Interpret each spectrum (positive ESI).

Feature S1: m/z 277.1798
57.0703 8 C4H9+
107.0853 2 C8H11+
121.1011 2 C9H13+
133.1010 4 C10H13+
137.0958 2 C9H13O+
147.0440 24 C9H7O2+
147.1169 2 C11H15+
157.1010 4 C12H13+
159.1167 2 C12H15+
161.0961 6 C11H13O+
165.0545 32 C9H9O3+
175.1116 7 C12H15O+
179.1066 9 C11H15O2+ (loss of C6H10O)
185.0964 2
189.0912 4 C12H13O2+ (loss of C5H12O)
193.1223 4 C12H17O2+ (loss of C5H8O)
199.1480 7 C15H19+ (loss of C2H6O3)
203.1064 21 C13H15O2+ (loss of C4H10O)
203.1423 4 C14H19O+ (loss of C3H6O2)
209.1172 3 C12H17O3+ (loss of C5H8)
217.1225 4 C14H17O2+ (loss of C3H8O)
217.1586 10 C15H21O+ (loss of C2H4O2)
221.1169 21 C13H17O3+ (loss of C4H8)
231.1739 5 C16H23O+ (loss of CH2O2)
235.1690 40 C15H23O2+ (loss of C2H2O)
245.1535 6 C16H21O2+ (loss of CH4O)
259.1690 23 C17H23O2+ (loss of H2O)
277.1795 100 precursor
ID: Composition C17H25O3+; not identified further. Confidence 0.99. Observed at 1069 s.

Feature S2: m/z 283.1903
57.0704 6 C4H9+
141.0545 7 C7H9O3+
153.0908 4 C9H13O2+
167.1066 4 C10H15O2+
181.1221 11 C11H17O2+
199.0965 5 C10H15O4+ (loss of C6H12)
209.1169 8 C12H17O3+ (loss of C4H10O)
237.1846 100 C15H25O2+ (loss of CH2O2)
265.1794 18 C16H25O3+ (loss of H2O)
ID: Likely formula C16H26O4 ([M+H]+, ion C16H27O4+). Confidence 0.99. Observed at 1071 s.

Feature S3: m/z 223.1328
93.0696 1 C7H9+
107.0853 1 C8H11+
115.0388 3 C5H7O3+
121.1011 1 C9H13+
135.0805 1 C9H11O+ (loss of C4H8O2)
135.1164 1 C10H15+ (loss of C3H4O3)
145.1007 1 C11H13+ (loss of C2H6O3)
149.0959 3 C10H13O+ (loss of C3H6O2)
163.1117 15 C11H15O+ (loss of C2H4O2)
167.0702 1 C9H11O3+ (loss of C4H8)
167.1066 4 C10H15O2+ (loss of C3H4O)
177.1273 1 C12H17O+ (loss of CH2O2)
181.0857 1 C10H13O3+ (loss of C3H6)
181.1221 1 C11H17O2+ (loss of C2H2O)
191.1065 1 C12H15O2+ (loss of CH4O)
195.1163 1
208.1093 2 C12H16O3+•
217.0647 1
223.1326 100 precursor
ID: Composition C13H19O3+; not identified further. Confidence 1.00. Observed at 1073 s.

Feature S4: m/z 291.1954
249.1848 100 C16H25O2+ (loss of C2H2O)
250.1881 15
291.1954 14 precursor
ID: Composition C18H27O3+; not identified further. Confidence 0.99. Observed at 1073 s.

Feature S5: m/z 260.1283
186.0914 15 C12H12NO+ (loss of C3H6O2)
187.0951 5
200.1069 1 C13H14NO+ (loss of C2H4O2)
201.1142 1
246.1127 4 C14H16NO3+ (loss of CH2)
260.1282 100 precursor
ID: Composition C15H18NO3+; not identified further. Confidence 0.99. Observed at 1075 s.

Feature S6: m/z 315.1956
187.1117 100 C13H15O+
188.1150 11
199.1117 9 C14H15O+
213.1273 5 C15H17O+
227.1430 9 C16H19O+ (loss of C4H8O2)
269.1898 8 C19H25O+ (loss of CH2O2)
315.1953 25 precursor
ID: [M+H]+ of 1,4a-dimethyl-9-oxo-7-propan-2-yl-3,4,10,10a-tetrahydro-2H-phenanthrene-1-carboxylic acid (C20H26O3); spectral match. CC(C)c1ccc2c(c1)C(=O)CC1C(C)(C(=O)O)CCCC21C. Observed at 1079 s.

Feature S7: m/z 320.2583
95.0852 5 C7H11+
124.1121 4
140.1069 12
163.1479 6 C12H19+
232.1690 13 C15H22NO+ (loss of C5H12O)
242.1899 6
269.2261 6
274.2159 18 C18H28NO+ (loss of C2H6O)
284.2365 8
285.2446 7
302.2472 100 C20H32NO+ (loss of H2O)
320.2574 27 precursor
ID: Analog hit: FA 18:2 | [M+H-H2O]+ | delta +57.0215 | +C2H3NO. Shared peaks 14, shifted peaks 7. That gives C20H34NO2+. Treat the relationship as a lead only. Observed at 1082 s.

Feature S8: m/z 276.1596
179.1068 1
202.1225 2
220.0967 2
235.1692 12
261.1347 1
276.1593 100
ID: No annotation. Observed at 1086 s.

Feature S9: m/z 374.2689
100.1119 50 C6H14N+
191.1067 8 C12H15O2+
219.1015 17 C13H15O3+
247.1691 100 C16H23O2+
248.1725 18
275.1641 28 C17H23O3+ (loss of C6H13N)
276.1674 5
318.2062 13 C19H28NO3+ (loss of C4H8)
374.2689 20 precursor
ID: Likely formula C23H35NO3 ([M+H]+, ion C23H36NO3+). Confidence 0.88. Observed at 1091 s.

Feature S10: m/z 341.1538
91.0538 9 C7H7+
105.0334 9 C7H5O+
105.0697 100 C8H9+
106.0729 6
191.0856 5 C15H11+
204.0932 10
217.1012 17 C17H13+
218.0726 40 C16H10O+•
219.0802 31 C16H11O+
219.1165 21 C17H15+
232.0880 9
235.0753 4 C16H11O2+
245.0960 87 C18H13O+ (loss of C6H8O)
246.0993 12
281.1321 6 C22H17+ (loss of C2H4O2)
295.1479 9 C23H19+ (loss of CH2O2)
305.1322 15 C24H17+ (loss of 2 H2O)
308.1191 4
323.1428 57 C24H19O+ (loss of H2O)
324.1461 11
ID: Composition C24H21O2+; not identified further. Confidence 0.99. Observed at 1094 s.

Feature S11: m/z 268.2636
55.0540 8 C4H7+
57.0697 14 C4H9+
69.0697 64 C5H9+
71.0853 22 C5H11+
83.0853 86 C6H11+
85.1009 17 C6H13+
97.1010 100 C7H13+
98.1043 5
111.1167 53 C8H15+
114.0913 8 C6H12NO+
125.1324 14 C9H17+
128.1069 9 C7H14NO+
142.1228 10 C8H16NO+
156.1383 11 C9H18NO+
170.1540 11 C10H20NO+ (loss of C7H14)
184.1697 9 C11H22NO+ (loss of C6H12)
198.1852 9 C12H24NO+ (loss of C5H10)
212.2006 7 C13H26NO+ (loss of C4H8)
268.2632 47 precursor
ID: Composition C17H34NO+; not identified further. Confidence 1.00. Observed at 1095 s.

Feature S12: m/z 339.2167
57.0697 4 C4H9+
85.0282 5 C4H5O2+
87.0438 6 C4H7O2+
115.0389 100 C5H7O3+
121.0647 8 C8H9O+
135.0441 30 C8H7O2+
137.0961 9 C9H13O+
153.0547 5 C8H9O3+
163.0390 68 C9H7O3+
164.0423 5
165.0911 8 C10H13O2+
167.0702 11 C9H11O3+
181.0495 5 C9H9O4+
191.1066 14 C12H15O2+
193.0860 5 C11H13O3+
193.1588 5 C13H21O+
195.0652 40 C10H11O4+
219.1015 18
223.1328 41 C13H19O3+
224.1358 4
225.1120 19 C12H17O4+
227.0913 25 C11H15O5+
251.1276 26 C14H19O4+ (loss of C5H12O)
279.1954 50 C17H27O3+ (loss of C2H4O2)
280.1985 7
282.1461 7
283.1537 32 C15H23O5+ (loss of C4H8)
307.1902 14 C18H27O4+ (loss of CH4O)
ID: Likely formula C19H30O5 ([M+H]+, ion C19H31O5+). Confidence 0.91. Observed at 1099 s.

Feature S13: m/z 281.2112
83.0854 6 C6H11+
87.0439 6 C4H7O2+
115.0389 100 C5H7O3+
116.0422 5
119.0855 15 C9H11+
133.1012 21 C10H13+
137.0962 13 C9H13O+
147.1169 7 C11H15+
151.1118 25 C10H15O+
161.0962 11
165.1275 7 C11H17O+
175.1118 7
179.1067 67 C11H15O2+
180.1100 6
193.1223 66 C12H17O2+ (loss of C5H12O)
194.1258 6
207.1380 6 C13H19O2+ (loss of C4H10O)
207.1743 7 C14H23O+ (loss of C3H6O2)
211.1329 10 C12H19O3+ (loss of C5H10)
221.1899 14 C15H25O+ (loss of C2H4O2)
225.1485 12 C13H21O3+ (loss of C4H8)
249.1850 6 C16H25O2+ (loss of CH4O)
281.2111 32 precursor
ID: Composition C17H29O3+; not identified further. Confidence 0.96. Observed at 1104 s.

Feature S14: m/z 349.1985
191.0678 2 C9H12NaO3+
219.0991 8 C11H16NaO3+
234.1226 29
235.1260 4
349.1982 100 precursor
ID: Composition C18H30NaO5+; not identified further. Another ion of the same compound would help confirm this. Confidence 0.92. Observed at 1105 s.

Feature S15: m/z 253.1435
115.0388 19 C5H7O3+
133.1011 8 C10H13+
137.0596 13 C8H9O2+
165.0545 35 C9H9O3+ (loss of C5H12O)
175.1117 6 C12H15O+ (loss of C2H6O3)
179.1065 5 C11H15O2+ (loss of C3H6O2)
193.1221 44 C12H17O2+ (loss of C2H4O2)
221.1169 100 C13H17O3+ (loss of CH4O)
222.1204 8
253.1427 8 precursor
ID: Likely formula C14H20O4 ([M+H]+, ion C14H21O4+). Confidence 0.95. Observed at 1106 s.
Candidates for C14H20O4 [M+H]+, with the chance of each: COC(=O)CCC(=O)C1=C(C)C(=O)CCC1(C)C (in silico) 0.09 | COC(=O)C1(C)CC2C(=O)CC1(C)C(=O)C2(C)C 0.07 | none of these 0.84

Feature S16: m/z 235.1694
57.0697 3 C4H9+
179.1066 24 C11H15O2+ (loss of C4H8)
180.1100 2
235.1691 100 precursor
ID: Best structure, with high confidence: 3,5-Ditert-butyl-4-hydroxybenzaldehyde, CC(C)(C)c1cc(C=O)cc(C(C)(C)C)c1O (C15H22O2, [M+H]+). Confidence 0.91. Observed at 1107 s.
Candidates for C15H22O2 [M+H]+, with the chance of each: 3,5-Ditert-butyl-4-hydroxybenzaldehyde, CC(C)(C)c1cc(C=O)cc(C(C)(C)C)c1O 0.91 | 3,5-Di-tert-butylsalicylaldehyde, CC(C)(C)c1cc(C=O)c(O)c(C(C)(C)C)c1 0.05 | none of these 0.04

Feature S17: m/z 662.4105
59.0488 10 C3H7O+
69.0696 14 C5H9+
87.0435 4 C4H7O2+
97.0645 6 C6H9O+
97.1009 16 C7H13+
111.1166 26 C8H15+
117.0544 100 C5H9O3+
121.0647 10 C8H9O+
121.1009 6 C9H13+
139.1116 43 C9H15O+
147.0801 5 C10H11O+
161.0811 4 C7H13O4+
165.0910 6 C10H13O2+
171.1378 18 C10H19O2+
ID: Likely formula C33H56O12 ([M+NH4]+, ion C33H60NO12+). Confidence 0.99. Observed at 1113 s.

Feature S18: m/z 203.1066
161.0960 90 C11H13O+ (loss of C2H2O)
175.1116 17 C12H15O+ (loss of CO)
203.1064 100 precursor
ID: Composition C13H15O2+; not identified further. Confidence 1.00. Observed at 1116 s.

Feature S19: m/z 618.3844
59.0496 8 C3H7O+
69.0695 12 C5H9+
87.0441 5 C4H7O2+
97.0648 6 C6H9O+
97.1009 15 C7H13+
111.1165 27 C8H15+
117.0544 100 C5H9O3+
121.0646 14 C8H9O+
121.1010 8 C9H13+
139.1116 48 C9H15O+
161.0812 4 C7H13O4+
165.0911 7 C10H13O2+
171.1378 19 C10H19O2+
ID: Likely formula C31H52O11 ([M+NH4]+, ion C31H56NO11+). Confidence 0.98. Observed at 1116 s.

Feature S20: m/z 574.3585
59.0496 7 C3H7O+
69.0695 12 C5H9+
87.0437 4 C4H7O2+
97.0644 8 C6H9O+
97.1008 18 C7H13+
111.1165 29 C8H15+
117.0543 100 C5H9O3+
118.0578 5
121.0645 15 C8H9O+
121.1009 9 C9H13+
139.1115 54 C9H15O+
140.1149 5
161.0815 4 C7H13O4+
165.0906 7 C10H13O2+
171.1377 24 C10H19O2+
ID: Likely formula C29H48O10 ([M+NH4]+, ion C29H52NO10+). Confidence 0.99. Observed at 1119 s.

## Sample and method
Organism: Ostreopsis
Instrument: LTQ Orbitrap Elite
Material: culture supernatant
Extract: PPL solid phase extraction at pH 2
Project: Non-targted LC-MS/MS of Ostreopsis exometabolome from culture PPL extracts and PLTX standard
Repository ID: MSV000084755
